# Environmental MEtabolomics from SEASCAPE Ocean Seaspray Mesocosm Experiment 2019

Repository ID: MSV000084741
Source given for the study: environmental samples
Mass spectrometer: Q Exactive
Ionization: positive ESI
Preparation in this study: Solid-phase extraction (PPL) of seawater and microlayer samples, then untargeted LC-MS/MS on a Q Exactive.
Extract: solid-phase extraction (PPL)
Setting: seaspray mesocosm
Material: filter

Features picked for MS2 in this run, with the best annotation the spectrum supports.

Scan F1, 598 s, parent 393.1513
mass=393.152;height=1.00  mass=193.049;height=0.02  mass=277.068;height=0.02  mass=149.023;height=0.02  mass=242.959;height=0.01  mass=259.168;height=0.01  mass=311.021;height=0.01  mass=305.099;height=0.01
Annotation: Ion C18H26NaO8+, likely [M+Na]+ of C18H26O8; structure open. Confidence 0.94.
Candidates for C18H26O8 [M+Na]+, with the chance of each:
- CCOCCOCCOC(=O)c1ccc(C(=O)OCCOCCO)cc1 (in silico): 0.10
- something else: 0.90

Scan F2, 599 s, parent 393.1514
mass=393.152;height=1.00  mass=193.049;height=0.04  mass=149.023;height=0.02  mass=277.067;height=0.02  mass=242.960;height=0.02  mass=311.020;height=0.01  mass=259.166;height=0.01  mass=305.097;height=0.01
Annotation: Ion C18H26NaO8+, likely [M+Na]+ of C18H26O8; structure open. Likely class: Benzene and substituted derivatives. Confidence 0.94.
Candidates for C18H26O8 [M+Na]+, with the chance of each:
- CCOCCOCCOC(=O)c1ccc(C(=O)OCCOCCO)cc1 (in silico): 0.10
- something else: 0.90

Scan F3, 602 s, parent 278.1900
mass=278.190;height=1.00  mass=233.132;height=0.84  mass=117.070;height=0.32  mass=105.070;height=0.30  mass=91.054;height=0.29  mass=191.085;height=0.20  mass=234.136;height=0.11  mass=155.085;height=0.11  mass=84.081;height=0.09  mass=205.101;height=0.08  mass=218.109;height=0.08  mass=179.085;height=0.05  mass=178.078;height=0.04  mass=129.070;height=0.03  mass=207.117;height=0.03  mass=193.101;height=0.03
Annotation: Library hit: Amitriptyline; C20H23N; [M+H]+; CN(C)CCC=C1c2ccccc2CCc2ccccc21.

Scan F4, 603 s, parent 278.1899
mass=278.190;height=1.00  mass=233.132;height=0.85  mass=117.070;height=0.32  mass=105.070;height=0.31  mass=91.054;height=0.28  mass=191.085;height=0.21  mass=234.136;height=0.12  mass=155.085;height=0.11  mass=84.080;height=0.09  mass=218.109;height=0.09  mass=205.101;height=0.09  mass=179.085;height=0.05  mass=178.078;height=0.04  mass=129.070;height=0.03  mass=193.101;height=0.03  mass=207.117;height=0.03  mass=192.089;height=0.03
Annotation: C20H23N, seen as [M+H]+. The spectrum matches Amitriptyline, CN(C)CCC=C1c2ccccc2CCc2ccccc21 (MSI level 2). A positional isomer or stereoisomer could give the same spectrum.

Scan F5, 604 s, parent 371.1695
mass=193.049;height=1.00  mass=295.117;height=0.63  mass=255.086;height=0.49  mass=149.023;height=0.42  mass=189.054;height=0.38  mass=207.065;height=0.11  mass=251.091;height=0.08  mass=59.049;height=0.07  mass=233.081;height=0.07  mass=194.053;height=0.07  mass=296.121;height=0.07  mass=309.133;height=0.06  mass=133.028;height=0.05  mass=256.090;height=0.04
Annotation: Ion C18H27O8+, likely [M+H]+ of C18H26O8; structure open. Likely class: Benzene and substituted derivatives. Confidence 0.97.

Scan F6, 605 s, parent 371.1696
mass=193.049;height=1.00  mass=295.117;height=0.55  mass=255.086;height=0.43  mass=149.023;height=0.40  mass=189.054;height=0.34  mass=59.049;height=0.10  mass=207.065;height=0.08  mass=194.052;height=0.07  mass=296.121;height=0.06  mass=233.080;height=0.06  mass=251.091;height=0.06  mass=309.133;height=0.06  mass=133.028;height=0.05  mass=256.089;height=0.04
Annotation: Ion C18H27O8+, likely [M+H]+ of C18H26O8; structure open. Likely class: Benzene and substituted derivatives. Confidence 0.97.

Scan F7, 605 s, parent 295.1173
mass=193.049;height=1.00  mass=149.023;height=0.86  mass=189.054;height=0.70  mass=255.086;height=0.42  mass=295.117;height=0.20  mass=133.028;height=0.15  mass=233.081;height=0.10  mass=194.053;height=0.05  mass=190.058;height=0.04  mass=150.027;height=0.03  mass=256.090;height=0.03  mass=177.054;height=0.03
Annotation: Ion formula C15H19O6+; adduct and structure open. Likely class: Benzene and substituted derivatives. Confidence 0.99.

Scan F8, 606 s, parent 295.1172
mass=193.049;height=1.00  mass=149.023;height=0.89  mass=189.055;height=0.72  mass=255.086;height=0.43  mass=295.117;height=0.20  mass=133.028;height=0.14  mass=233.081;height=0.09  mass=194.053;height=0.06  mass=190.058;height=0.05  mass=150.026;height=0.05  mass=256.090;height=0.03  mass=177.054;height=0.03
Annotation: Ion formula C15H19O6+; adduct and structure open. Likely class: Benzene and substituted derivatives. Confidence 0.99.

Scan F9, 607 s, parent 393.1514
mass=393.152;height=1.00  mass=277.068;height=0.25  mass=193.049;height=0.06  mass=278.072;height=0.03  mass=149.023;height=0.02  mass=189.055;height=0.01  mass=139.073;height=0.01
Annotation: Ion C18H26NaO8+, likely [M+Na]+ of C18H26O8; structure open. Confidence 0.98.

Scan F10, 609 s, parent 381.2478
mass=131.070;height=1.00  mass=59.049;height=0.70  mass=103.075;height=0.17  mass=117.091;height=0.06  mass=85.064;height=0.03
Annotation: Ion C18H37O8+, likely [M+H]+ of C18H36O8; structure open. Likely class: Organooxygen compounds. Confidence 0.96.
Candidates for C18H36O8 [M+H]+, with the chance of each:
- CC(O)COC(C)COC(C)COC(C)COC(C)COC(C)C(=O)O (in silico): 0.18
- CC(O)COC(C)COC(C)COC(C)C(=O)OC(C)COC(C)CO: 0.05
- CC(O)COC(C)COC(C)COC(C)COC(C)COCCC(=O)O: 0.03
- something else: 0.74

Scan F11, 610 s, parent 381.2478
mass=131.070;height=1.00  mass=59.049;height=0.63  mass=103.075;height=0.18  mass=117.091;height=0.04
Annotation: Ion C18H37O8+, likely [M+H]+ of C18H36O8; structure open. Likely class: Organooxygen compounds. Confidence 0.96.
Candidates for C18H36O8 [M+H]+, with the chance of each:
- CC(O)COC(C)COC(C)COC(C)COC(C)COC(C)C(=O)O (in silico): 0.18
- CC(O)COC(C)COC(C)COC(C)C(=O)OC(C)COC(C)CO: 0.05
- CC(O)COC(C)COC(C)COC(C)COC(C)COCCC(=O)O: 0.03
- something else: 0.74

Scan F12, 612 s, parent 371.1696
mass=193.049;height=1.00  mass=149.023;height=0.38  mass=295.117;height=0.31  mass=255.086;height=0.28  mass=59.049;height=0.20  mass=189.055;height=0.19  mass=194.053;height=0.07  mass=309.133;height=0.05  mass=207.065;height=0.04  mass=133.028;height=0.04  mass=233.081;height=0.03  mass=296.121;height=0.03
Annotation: Ion C18H27O8+, likely [M+H]+ of C18H26O8; structure open. Likely class: Benzene and substituted derivatives. Confidence 0.96.
